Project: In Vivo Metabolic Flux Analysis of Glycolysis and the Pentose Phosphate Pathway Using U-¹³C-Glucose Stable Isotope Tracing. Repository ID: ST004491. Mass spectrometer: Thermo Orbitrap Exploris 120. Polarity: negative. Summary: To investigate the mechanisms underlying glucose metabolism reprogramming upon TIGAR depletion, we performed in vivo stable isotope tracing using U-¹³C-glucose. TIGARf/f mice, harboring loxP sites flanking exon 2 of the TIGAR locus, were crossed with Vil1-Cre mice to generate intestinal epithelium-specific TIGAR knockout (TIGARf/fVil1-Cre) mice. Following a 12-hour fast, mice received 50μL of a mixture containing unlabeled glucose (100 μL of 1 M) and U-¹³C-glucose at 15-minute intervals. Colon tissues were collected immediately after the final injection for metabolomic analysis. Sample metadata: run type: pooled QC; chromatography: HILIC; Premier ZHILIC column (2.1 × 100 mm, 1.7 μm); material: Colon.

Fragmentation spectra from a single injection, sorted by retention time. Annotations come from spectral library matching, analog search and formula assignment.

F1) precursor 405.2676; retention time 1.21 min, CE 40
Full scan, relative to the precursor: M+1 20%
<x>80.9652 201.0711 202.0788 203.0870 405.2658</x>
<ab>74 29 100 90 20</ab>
<ann>"HO3S-" "" "" "" "C21H41O5S- precursor"</ann>
ID: Formula C21H42O5S ([M-H]-), rings plus double bonds: 1. No structure assigned.

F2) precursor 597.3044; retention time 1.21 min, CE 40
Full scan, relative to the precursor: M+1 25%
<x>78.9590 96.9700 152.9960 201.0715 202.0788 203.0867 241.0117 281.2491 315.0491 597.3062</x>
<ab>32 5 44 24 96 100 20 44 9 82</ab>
<ann>"O3P-" "H2O4P-" "C3H6O5P-" "" "" "" "C6H10O8P-" "C18H33O2-" "C9H16O10P-" "C27H50O12P- precursor"</ann>
ID: [M-H]- of LPI 18:1, C27H51O12P (rule-based lipid annotation).

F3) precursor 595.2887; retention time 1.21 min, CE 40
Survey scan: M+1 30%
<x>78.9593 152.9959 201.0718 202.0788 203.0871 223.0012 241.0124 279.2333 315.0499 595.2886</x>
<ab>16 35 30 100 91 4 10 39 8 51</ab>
<ann>"O3P-" "C3H6O5P-" "" "" "" "C6H8O7P-" "C6H10O8P-" "C18H31O2-" "" "C27H48O12P- precursor"</ann>
ID: Lipid: LPI 18:2 (C27H49O12P, [M-H]-).

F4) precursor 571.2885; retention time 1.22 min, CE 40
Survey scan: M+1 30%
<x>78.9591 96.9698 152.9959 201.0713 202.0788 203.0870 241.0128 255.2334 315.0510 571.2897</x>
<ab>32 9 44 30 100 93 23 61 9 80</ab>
<ann>"O3P-" "H2O4P-" "C3H6O5P-" "" "" "" "C6H10O8P-" "C16H31O2-" "" "C25H48O12P- precursor"</ann>
ID: Level 3: LPI 16:0 | C25H49O12P | [M-H]-.

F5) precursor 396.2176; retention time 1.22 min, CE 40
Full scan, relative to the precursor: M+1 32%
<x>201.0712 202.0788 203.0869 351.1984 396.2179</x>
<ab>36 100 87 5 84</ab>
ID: Formula only (level 4): C24H31NO4, [M-H]-.

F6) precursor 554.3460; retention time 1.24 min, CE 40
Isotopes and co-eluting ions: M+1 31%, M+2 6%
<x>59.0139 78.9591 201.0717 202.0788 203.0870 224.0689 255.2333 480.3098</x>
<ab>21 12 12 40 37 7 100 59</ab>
<ann>"C2H3O2-" "O3P-" "" "" "" "C7H15NO5P-" "C16H31O2-" "C23H47NO7P-"</ann>
ID: Ion formula C26H53NO9P-; adduct and structure open. Class: Glycerophospholipids. Estimated probability 1.00.

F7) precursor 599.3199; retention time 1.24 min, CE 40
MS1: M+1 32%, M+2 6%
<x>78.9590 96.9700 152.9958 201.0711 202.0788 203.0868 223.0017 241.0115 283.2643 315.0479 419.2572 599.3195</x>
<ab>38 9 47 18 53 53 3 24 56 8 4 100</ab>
<ann>"O3P-" "H2O4P-" "C3H6O5P-" "" "" "" "C6H8O7P-" "C6H10O8P-" "C18H35O2-" "C9H16O10P-" "C21H40O6P-" "C27H52O12P- precursor"</ann>
ID: lysophosphatidylinositol; LPI 18:0; C27H53O12P; [M-H]-.

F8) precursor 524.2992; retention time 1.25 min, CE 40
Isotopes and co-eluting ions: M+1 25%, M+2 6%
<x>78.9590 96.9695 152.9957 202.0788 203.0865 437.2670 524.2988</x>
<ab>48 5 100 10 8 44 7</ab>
<ann>"O3P-" "" "C3H6O5P-" "" "" "C21H42O7P-" "C24H47NO9P- precursor"</ann>
ID: LPS 18:0, C24H48NO9P, [M-H]- (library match). Class: lysophosphatidylserine.

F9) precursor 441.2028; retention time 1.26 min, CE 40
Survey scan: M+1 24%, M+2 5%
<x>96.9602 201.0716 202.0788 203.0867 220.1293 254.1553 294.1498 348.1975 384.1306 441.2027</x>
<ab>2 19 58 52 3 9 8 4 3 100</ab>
<ann>"" "" "" "" "" "C17H20NO-" "C19H20NO2-" "C23H26NO2-" "" "C24H29N2O6- precursor"</ann>
ID: Formula C24H30N2O6 ([M-H]-), rings plus double bonds: 11. No structure assigned.

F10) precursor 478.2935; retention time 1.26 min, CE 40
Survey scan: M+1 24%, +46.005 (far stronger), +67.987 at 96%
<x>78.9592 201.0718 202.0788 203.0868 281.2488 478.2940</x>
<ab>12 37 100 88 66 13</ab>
<ann>"O3P-" "" "" "" "C18H33O2-" "C23H45NO7P- precursor"</ann>
ID: [M-H]- of LPE 18:1, C23H46NO7P (rule-based lipid annotation).

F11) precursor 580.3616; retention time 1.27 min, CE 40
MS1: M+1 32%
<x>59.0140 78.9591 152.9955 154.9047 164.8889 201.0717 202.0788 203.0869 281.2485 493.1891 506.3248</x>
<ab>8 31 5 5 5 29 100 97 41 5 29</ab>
<ann>"C2H3O2-" "O3P-" "C3H6O5P-" "" "" "" "" "" "C18H33O2-" "" "C25H49NO7P-"</ann>
ID: Ion formula C28H55NO9P-; adduct and structure open. Class: Glycerophospholipids. Estimated probability 0.99.

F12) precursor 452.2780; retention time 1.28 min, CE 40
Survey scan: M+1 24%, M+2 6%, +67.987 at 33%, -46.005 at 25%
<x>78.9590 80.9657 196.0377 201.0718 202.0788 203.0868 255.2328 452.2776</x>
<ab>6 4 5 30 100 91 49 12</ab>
<ann>"O3P-" "" "C5H11NO5P-" "" "" "" "C16H31O2-" "C21H43NO7P- precursor"</ann>
ID: lysophosphatidylethanolamine; LPE 16:0; C21H44NO7P; [M-H]-.

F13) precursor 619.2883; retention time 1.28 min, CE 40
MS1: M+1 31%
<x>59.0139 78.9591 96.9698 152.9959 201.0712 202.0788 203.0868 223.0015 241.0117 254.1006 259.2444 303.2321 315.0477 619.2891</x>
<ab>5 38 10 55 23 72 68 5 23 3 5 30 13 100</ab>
<ann>"C2H3O2-" "O3P-" "H2O4P-" "C3H6O5P-" "" "" "" "C6H8O7P-" "C6H10O8P-" "" "" "C20H31O2-" "" "C29H48O12P- precursor"</ann>
ID: Level 3: LPI 20:4 | C29H49O12P | [M-H]-.

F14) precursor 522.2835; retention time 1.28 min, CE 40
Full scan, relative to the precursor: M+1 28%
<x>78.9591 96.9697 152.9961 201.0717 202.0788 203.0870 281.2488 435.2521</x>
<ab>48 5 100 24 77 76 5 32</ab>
<ann>"O3P-" "H2O4P-" "C3H6O5P-" "" "" "" "C18H33O2-" "C21H40O7P-"</ann>
ID: [M-H]- of LPS 18:1, C24H46NO9P. Estimated probability 0.93.

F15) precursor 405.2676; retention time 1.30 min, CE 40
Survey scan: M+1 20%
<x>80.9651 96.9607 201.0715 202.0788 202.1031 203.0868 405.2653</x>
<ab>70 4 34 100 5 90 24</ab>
<ann>"HO3S-" "HO4S-" "" "" "" "" "C21H41O5S- precursor"</ann>
ID: Formula only (level 4): C21H42O5S, [M-H]-.

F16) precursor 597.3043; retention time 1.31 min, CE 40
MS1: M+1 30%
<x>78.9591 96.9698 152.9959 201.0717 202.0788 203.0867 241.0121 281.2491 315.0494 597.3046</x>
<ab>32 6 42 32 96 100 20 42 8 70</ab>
<ann>"O3P-" "H2O4P-" "C3H6O5P-" "" "" "" "C6H10O8P-" "C18H33O2-" "C9H16O10P-" "C27H50O12P- precursor"</ann>
ID: Lipid: LPI 18:1 (C27H51O12P, [M-H]-).

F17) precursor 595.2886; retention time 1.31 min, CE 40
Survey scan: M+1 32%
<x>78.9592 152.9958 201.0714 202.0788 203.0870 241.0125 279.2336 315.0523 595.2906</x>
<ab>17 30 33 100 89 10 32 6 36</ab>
<ann>"O3P-" "C3H6O5P-" "" "" "" "C6H10O8P-" "C18H31O2-" "" "C27H48O12P- precursor"</ann>
ID: [M-H]- of LPI 18:2, C27H49O12P (rule-based lipid annotation).

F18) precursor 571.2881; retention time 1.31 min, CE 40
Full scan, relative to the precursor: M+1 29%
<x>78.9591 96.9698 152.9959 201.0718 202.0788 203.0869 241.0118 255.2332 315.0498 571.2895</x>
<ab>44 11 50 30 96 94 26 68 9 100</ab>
<ann>"O3P-" "H2O4P-" "C3H6O5P-" "" "" "" "C6H10O8P-" "C16H31O2-" "" "C25H48O12P- precursor"</ann>
ID: Fragments are those of a lysophosphatidylinositol. Mass fits LPI 16:0, C25H49O12P, as [M-H]-.

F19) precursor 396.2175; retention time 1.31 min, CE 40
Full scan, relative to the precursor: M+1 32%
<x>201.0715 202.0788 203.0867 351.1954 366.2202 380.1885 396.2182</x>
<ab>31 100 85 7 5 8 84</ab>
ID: C24H30NO4- fits the precursor and fragments; [M-H]- of C24H31NO4. Structure not assigned.

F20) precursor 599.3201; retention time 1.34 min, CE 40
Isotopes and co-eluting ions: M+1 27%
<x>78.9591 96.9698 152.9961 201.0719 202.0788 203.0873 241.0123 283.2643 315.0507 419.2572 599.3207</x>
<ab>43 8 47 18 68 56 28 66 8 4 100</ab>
<ann>"O3P-" "H2O4P-" "C3H6O5P-" "" "" "" "C6H10O8P-" "C18H35O2-" "" "C21H40O6P-" "C27H52O12P- precursor"</ann>
ID: LPI 18:0, C27H53O12P, [M-H]-; lysophosphatidylinositol by its class-specific fragments.

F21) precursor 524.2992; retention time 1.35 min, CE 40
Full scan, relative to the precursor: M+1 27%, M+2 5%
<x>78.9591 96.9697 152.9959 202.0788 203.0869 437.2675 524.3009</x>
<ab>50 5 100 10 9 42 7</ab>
<ann>"O3P-" "" "C3H6O5P-" "" "" "C21H42O7P-" "C24H47NO9P- precursor"</ann>
ID: C24H48NO9P, seen as [M-H]-: LPS 18:0. (lysophosphatidylserine)

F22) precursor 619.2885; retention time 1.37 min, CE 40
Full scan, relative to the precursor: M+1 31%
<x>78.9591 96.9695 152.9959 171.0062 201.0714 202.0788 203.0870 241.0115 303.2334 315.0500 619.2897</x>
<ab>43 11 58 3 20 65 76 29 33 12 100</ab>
<ann>"O3P-" "H2O4P-" "C3H6O5P-" "C3H8O6P-" "" "" "" "C6H10O8P-" "C20H31O2-" "" "C29H48O12P- precursor"</ann>
ID: Fragments are those of a lysophosphatidylinositol. Mass fits LPI 20:4, C29H49O12P, as [M-H]-. Double-bond position and branching are not determined.

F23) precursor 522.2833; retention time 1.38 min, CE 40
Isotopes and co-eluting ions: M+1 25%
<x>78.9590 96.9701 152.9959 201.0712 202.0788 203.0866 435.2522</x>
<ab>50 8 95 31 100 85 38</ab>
<ann>"O3P-" "H2O4P-" "C3H6O5P-" "" "" "" "C21H40O7P-"</ann>
ID: [M-H]- of LPS 18:1, C24H46NO9P. Estimated probability 0.93.

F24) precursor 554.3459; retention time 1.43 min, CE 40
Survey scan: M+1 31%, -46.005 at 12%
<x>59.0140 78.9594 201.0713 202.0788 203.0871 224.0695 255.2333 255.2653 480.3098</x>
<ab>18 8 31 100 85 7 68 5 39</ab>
<ann>"C2H3O2-" "O3P-" "" "" "" "C7H15NO5P-" "C16H31O2-" "" "C23H47NO7P-"</ann>
ID: Ion formula C26H53NO9P-; adduct and structure open. Class: Glycerophospholipids. Estimated probability 1.00.

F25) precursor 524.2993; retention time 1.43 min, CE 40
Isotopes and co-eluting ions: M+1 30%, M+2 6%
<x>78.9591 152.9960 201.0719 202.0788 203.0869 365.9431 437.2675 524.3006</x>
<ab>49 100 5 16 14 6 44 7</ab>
<ann>"O3P-" "C3H6O5P-" "" "" "" "" "C21H42O7P-" "C24H47NO9P- precursor"</ann>
ID: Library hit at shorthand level: LPS 18:0 | C24H48NO9P | [M-H]-. (lysophosphatidylserine)

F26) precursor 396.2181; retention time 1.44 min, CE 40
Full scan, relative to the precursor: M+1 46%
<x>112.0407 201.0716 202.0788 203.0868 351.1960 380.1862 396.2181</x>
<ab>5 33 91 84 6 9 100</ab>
<ann>"C5H6NO2-" "" "" "" "C23H27O3-" "C23H26NO4-" "C24H30NO4- precursor"</ann>
ID: Formula C24H31NO4 ([M-H]-), rings plus double bonds: 10. No structure assigned.

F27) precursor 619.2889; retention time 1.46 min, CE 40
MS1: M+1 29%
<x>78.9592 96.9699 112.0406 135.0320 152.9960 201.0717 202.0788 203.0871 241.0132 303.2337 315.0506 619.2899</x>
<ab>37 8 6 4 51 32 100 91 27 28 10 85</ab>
<ann>"O3P-" "H2O4P-" "" "" "C3H6O5P-" "" "" "" "" "C20H31O2-" "C16H11O7-" "C29H48O12P- precursor"</ann>
ID: [M-H]- of LPI 20:4, C29H49O12P (rule-based lipid annotation). The chain is known only by its carbons and double bonds.

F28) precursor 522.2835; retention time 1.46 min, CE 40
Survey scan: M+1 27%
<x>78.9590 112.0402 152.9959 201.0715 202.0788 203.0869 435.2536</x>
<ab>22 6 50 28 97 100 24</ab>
<ann>"O3P-" "C5H6NO2-" "C3H6O5P-" "" "" "" ""</ann>
ID: [M-H]- of LPS 18:1, C24H46NO9P. Estimated probability 0.93.

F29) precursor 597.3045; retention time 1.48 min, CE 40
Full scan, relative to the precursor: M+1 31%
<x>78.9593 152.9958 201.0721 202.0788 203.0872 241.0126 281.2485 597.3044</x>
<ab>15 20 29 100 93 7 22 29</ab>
<ann>"O3P-" "C3H6O5P-" "" "" "" "C6H10O8P-" "C18H33O2-" "C27H50O12P- precursor"</ann>
ID: Fragments are those of a lysophosphatidylinositol. Mass fits LPI 18:1, C27H51O12P, as [M-H]-.

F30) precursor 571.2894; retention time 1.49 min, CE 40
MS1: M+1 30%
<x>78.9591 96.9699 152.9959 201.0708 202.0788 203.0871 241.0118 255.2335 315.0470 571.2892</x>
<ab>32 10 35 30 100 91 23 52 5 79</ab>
<ann>"O3P-" "H2O4P-" "C3H6O5P-" "" "" "" "C6H10O8P-" "C16H31O2-" "" "C25H48O12P- precursor"</ann>
ID: [M-H]- of LPI 16:0, C25H49O12P (rule-based lipid annotation).

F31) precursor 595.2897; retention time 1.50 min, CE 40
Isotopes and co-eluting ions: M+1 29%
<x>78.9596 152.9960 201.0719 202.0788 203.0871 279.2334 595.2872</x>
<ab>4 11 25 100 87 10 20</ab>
<ann>"O3P-" "C3H6O5P-" "" "" "" "C18H31O2-" "C27H48O12P- precursor"</ann>
ID: lysophosphatidylinositol; LPI 18:2; C27H49O12P; [M-H]-. The chain is known only by its carbons and double bonds.

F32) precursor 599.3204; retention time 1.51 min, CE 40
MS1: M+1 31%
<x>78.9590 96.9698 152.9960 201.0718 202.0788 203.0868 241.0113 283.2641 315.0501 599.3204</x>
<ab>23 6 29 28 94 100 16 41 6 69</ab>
<ann>"O3P-" "H2O4P-" "C3H6O5P-" "" "" "" "C6H10O8P-" "C18H35O2-" "" "C27H52O12P- precursor"</ann>
ID: Level 3: LPI 18:0 | C27H53O12P | [M-H]-.

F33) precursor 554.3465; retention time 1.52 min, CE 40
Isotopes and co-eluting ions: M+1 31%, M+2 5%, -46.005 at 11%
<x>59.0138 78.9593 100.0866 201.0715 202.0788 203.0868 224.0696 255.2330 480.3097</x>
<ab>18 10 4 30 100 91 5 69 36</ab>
<ann>"C2H3O2-" "O3P-" "" "" "" "" "C7H15NO5P-" "C16H31O2-" "C23H47NO7P-"</ann>
ID: Ion formula C26H53NO9P-; adduct and structure open. Class: Glycerophospholipids. Estimated probability 1.00.
